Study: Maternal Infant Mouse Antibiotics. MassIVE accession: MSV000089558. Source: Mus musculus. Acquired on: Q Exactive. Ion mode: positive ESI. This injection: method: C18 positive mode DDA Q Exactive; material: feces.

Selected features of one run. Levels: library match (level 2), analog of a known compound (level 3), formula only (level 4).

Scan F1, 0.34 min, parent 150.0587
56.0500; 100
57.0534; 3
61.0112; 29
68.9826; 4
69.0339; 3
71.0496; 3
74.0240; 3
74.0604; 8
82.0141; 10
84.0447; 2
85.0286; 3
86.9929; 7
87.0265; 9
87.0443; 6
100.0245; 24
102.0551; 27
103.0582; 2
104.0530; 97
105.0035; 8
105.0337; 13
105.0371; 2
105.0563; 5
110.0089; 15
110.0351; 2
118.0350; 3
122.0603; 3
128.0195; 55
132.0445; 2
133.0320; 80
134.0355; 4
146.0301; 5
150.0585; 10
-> C5H11NO2S, seen as [M+H]+; assigned to Methionine, CSCCC(N)C(=O)O. Likely class: Carboxylic acids and derivatives.
Candidates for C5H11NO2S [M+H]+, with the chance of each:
Methionine, CSCCC(N)C(=O)O 92%
other 8%

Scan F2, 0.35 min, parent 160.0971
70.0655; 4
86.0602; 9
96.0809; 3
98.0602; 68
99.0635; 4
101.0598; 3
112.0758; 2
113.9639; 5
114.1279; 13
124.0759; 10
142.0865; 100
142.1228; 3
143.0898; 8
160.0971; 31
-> Assigned ions: 142.0865 C7H12NO2+, 98.0602 C5H8NO+. The ion is C7H14NO3+. Likely class: Pyrrolidines.

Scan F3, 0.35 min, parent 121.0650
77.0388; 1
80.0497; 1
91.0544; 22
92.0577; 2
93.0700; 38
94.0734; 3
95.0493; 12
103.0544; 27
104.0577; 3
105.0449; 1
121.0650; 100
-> Fragment formulas: 103.0544 C8H7+, 95.0493 C6H7O+, 93.0700 C7H9+, 91.0544 C7H7+. The ion is C8H9O+.

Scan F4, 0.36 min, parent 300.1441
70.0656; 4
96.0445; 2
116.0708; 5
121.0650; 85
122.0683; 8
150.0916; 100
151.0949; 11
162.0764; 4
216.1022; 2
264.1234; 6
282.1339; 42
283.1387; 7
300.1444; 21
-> Ion C14H22NO6+, likely [M+H]+ of C14H21NO6; structure open.
Candidates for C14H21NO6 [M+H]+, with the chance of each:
OCC1OC(O)(CNCCc2ccc(O)cc2)C(O)C1O (in silico) 7%
O=C(CNCCc1ccc(O)cc1)C(O)C(O)C(O)CO (in silico) 7%
other 86%

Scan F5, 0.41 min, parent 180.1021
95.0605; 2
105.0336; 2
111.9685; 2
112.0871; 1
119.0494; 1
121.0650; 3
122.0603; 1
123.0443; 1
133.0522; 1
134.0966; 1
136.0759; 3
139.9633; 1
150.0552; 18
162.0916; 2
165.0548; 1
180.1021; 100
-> Fragments: 150.0552 C8H8NO2+, 136.0759 C8H10NO+. The ion is C10H14NO2+.

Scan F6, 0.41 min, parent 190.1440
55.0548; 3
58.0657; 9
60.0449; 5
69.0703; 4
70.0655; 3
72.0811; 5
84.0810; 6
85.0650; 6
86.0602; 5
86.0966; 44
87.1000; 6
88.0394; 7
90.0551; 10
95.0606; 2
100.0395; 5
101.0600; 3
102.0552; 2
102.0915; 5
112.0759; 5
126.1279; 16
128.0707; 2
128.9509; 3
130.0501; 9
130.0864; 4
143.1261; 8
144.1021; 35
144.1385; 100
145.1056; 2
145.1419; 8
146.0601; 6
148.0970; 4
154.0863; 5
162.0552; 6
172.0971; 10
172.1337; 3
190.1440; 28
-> Ion C9H20NO3+, likely [M+H]+ of C9H19NO3; structure open.
Candidates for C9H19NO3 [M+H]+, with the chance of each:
CCC(C)C(NC(C)CO)C(=O)O 10%
other 90%

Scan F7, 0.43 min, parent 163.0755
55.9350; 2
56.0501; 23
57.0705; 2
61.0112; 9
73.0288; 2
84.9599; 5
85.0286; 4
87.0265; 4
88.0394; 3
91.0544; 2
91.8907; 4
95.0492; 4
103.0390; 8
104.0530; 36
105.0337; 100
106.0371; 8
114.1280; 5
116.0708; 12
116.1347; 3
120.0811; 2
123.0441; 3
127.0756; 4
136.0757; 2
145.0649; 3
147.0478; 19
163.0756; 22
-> The ion is C10H11O2+.
Candidates, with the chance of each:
Benzoylacetone, CC(=O)CC(=O)c1ccccc1 as [M+H]+ 18%
Allyl benzoate, C=CCOC(=O)c1ccccc1 as [M+H]+ 8%
2-hydroxypropyl benzoate, CC(O)COC(=O)c1ccccc1 as [M+H-H2O]+ 4%
other 70%

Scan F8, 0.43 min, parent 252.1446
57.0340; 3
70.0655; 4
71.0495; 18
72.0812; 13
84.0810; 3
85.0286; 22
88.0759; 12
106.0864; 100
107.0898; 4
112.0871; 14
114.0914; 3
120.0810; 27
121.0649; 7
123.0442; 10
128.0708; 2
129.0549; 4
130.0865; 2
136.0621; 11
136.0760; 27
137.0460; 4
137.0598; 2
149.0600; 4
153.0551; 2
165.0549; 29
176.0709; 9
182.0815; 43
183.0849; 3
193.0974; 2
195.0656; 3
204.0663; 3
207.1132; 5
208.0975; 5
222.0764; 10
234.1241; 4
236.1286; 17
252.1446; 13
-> Peaks explained: 182.0815 C9H12NO3+, 136.0760 C8H10NO+, 106.0864 C4H12NO2+. Ion C10H22NO6+, likely [M+H]+ of C10H21NO6; structure open. Likely class: Organooxygen compounds.

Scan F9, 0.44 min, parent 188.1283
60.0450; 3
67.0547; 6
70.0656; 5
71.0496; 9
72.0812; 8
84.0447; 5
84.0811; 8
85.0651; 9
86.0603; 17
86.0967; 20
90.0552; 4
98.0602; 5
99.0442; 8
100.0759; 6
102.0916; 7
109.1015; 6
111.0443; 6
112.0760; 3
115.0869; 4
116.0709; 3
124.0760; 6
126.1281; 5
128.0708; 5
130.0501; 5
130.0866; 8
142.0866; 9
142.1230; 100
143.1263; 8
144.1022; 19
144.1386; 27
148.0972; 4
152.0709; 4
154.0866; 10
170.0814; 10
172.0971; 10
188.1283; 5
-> Fragments: 154.0866 C8H12NO2+, 144.1386 C8H18NO+, 144.1022 C7H14NO2+, 142.1230 C8H16NO+, 86.0967 C5H12N+, 86.0603 C4H8NO+. Ion C9H18NO3+, likely [M+H]+ of C9H17NO3; structure open.

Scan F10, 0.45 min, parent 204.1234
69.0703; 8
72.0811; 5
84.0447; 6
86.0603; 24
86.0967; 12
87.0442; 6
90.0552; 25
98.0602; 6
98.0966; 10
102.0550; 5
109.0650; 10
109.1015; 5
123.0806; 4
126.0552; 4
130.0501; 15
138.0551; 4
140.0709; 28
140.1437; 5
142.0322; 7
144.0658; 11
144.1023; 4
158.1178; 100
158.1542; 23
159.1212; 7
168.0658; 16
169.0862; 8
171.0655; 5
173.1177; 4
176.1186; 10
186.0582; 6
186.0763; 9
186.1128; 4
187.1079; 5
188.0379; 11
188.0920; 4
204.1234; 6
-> Assigned ions: 158.1178 C8H16NO2+, 140.0709 C7H10NO2+, 130.0501 C5H8NO3+, 90.0552 C3H8NO2+, 86.0967 C5H12N+, 86.0603 C4H8NO+. The ion is C9H18NO4+. Likely class: Carboxylic acids and derivatives.

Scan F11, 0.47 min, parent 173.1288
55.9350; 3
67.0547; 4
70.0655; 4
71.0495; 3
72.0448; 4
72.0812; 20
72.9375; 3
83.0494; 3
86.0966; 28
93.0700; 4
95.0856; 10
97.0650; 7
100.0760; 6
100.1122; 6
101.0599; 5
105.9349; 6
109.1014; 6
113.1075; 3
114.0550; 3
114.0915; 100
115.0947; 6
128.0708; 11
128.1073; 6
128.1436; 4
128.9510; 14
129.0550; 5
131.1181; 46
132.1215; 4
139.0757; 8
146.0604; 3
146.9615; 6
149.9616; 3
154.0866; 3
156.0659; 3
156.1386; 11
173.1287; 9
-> Losses: C2H2O (ketene) to 131.1181. C8H16N2O2, [M+H]+: N-(4-acetamidobutyl)acetamide or an isomer (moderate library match). CC(=O)NCCCCNC(C)=O

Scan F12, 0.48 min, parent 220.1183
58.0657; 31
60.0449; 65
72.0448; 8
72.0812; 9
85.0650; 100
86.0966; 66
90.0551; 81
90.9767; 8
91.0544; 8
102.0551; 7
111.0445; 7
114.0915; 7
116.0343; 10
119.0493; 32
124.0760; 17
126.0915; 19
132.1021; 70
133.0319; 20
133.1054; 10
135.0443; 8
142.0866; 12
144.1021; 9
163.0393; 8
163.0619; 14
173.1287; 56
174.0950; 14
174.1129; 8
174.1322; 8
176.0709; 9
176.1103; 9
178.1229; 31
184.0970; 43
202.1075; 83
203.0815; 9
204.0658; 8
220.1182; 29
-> Main product ions: 202.1075 C9H16NO4+, 132.1021 C6H14NO2+, 90.0551 C3H8NO2+, 86.0966 C5H12N+, 85.0650 C5H9O+, 60.0449 C2H6NO+. Ion C9H18NO5+, likely [M+H]+ of C9H17NO5; structure open.
Candidates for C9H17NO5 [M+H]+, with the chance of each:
pantothenic acid, CC(C)(CO)C(O)C(=O)NCCC(=O)O 27%
other 73%

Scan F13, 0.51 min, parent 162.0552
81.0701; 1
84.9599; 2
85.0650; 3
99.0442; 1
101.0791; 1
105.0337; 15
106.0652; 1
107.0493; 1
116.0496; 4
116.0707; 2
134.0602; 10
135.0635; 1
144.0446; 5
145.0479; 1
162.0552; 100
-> Assigned ions: 134.0602 C8H8NO+, 105.0337 C7H5O+. The ion is C9H8NO2+.

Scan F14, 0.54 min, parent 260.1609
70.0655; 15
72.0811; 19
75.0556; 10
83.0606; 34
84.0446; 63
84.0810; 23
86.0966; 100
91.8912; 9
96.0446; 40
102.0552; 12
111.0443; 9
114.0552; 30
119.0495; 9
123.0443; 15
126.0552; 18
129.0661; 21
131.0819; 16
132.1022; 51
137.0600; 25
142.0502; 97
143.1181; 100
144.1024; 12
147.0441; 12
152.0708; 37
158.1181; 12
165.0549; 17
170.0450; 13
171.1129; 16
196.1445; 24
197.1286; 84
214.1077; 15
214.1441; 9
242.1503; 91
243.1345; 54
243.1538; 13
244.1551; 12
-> Peaks explained: 242.1503 C11H20N3O3+, 197.1286 C10H17N2O2+, 143.1181 C7H15N2O+, 142.0502 C6H8NO3+, 86.0966 C5H12N+, 84.0446 C4H6NO+. Ion C11H22N3O4+, likely [M+H]+ of C11H21N3O4; structure open. Likely class: Carboxylic acids and derivatives.
Candidates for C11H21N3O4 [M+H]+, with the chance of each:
Gln-Ile, CCC(C)C(NC(=O)C(N)CCC(N)=O)C(=O)O 7%
Gln-Leu, CC(C)CC(NC(=O)C(N)CCC(N)=O)C(=O)O 6%
other 87%

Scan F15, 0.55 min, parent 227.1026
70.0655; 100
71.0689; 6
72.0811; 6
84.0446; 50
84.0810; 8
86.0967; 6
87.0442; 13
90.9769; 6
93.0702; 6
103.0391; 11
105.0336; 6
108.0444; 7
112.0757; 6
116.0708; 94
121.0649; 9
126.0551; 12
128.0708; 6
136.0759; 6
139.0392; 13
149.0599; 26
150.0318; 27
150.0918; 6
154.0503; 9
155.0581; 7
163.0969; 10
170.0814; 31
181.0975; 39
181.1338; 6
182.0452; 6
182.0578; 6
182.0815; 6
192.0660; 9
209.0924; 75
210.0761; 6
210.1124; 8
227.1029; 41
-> Fragment formulas: 209.0924 C10H13N2O3+, 181.0975 C9H13N2O2+, 116.0708 C5H10NO2+, 84.0810 C5H10N+, 84.0446 C4H6NO+, 70.0655 C4H8N+. Tentative: PyroGlu-Pro (C10H14N2O4, [M+H]+), O=C1CCC(C(=O)N2CCCC2C(=O)O)N1, or a close isomer. Class: Organic acids and derivatives > Carboxylic acids and derivatives.

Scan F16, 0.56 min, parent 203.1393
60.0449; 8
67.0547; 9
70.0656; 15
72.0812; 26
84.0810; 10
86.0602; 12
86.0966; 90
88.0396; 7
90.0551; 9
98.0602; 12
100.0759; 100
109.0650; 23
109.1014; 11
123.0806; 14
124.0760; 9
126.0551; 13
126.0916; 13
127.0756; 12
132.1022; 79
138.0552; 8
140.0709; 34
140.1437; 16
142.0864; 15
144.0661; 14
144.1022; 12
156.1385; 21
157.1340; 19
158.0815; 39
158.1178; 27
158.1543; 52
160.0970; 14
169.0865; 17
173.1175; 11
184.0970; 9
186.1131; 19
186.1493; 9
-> Peaks explained: 132.1022 C6H14NO2+, 100.0759 C5H10NO+, 86.0966 C5H12N+. Ion C9H19N2O3+, likely [M+H]+ of C9H18N2O3; structure open. Likely class: Carboxylic acids and derivatives.
Candidates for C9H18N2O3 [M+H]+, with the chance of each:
Ala-Leu, CC(C)CC(NC(=O)C(C)N)C(=O)O 11%
Ala-Ile, CCC(C)C(NC(=O)C(C)N)C(=O)O 8%
other 81%

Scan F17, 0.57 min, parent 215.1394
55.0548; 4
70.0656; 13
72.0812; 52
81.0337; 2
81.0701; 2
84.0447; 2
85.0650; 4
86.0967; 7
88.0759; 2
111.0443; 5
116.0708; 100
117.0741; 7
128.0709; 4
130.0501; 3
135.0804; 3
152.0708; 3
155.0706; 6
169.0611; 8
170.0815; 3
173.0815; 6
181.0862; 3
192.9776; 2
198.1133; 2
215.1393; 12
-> Diagnostic: 72.0812 valine immonium, 70.0656 pyrrolinium (proline/pyrrolidine immonium). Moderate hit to Valylproline, CC(C)C(N)C(=O)N1CCCC1C(=O)O; C10H18N2O3 as [M+H]+. The formula is firmer than the structure. Belongs to Carboxylic acids and derivatives.

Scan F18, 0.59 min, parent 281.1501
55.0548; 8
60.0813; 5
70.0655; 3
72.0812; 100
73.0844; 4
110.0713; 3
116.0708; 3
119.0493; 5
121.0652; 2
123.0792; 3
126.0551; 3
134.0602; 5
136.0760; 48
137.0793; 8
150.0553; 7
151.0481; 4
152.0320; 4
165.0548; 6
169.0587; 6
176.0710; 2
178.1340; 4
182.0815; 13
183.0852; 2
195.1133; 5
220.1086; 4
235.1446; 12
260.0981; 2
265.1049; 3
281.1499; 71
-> Main product ions: 235.1446 C13H19N2O2+, 182.0815 C9H12NO3+, 165.0548 C9H9O3+, 136.0760 C8H10NO+, 72.0812 C4H10N+, 55.0548 C4H7+. Formula C14H20N2O4, ion [M+H]+. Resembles Val-Tyr (CC(C)C(N)C(=O)NC(Cc1ccc(O)cc1)C(=O)O) but not peak for peak; possibly an isomer. (Organic acids and derivatives > Carboxylic acids and derivatives)
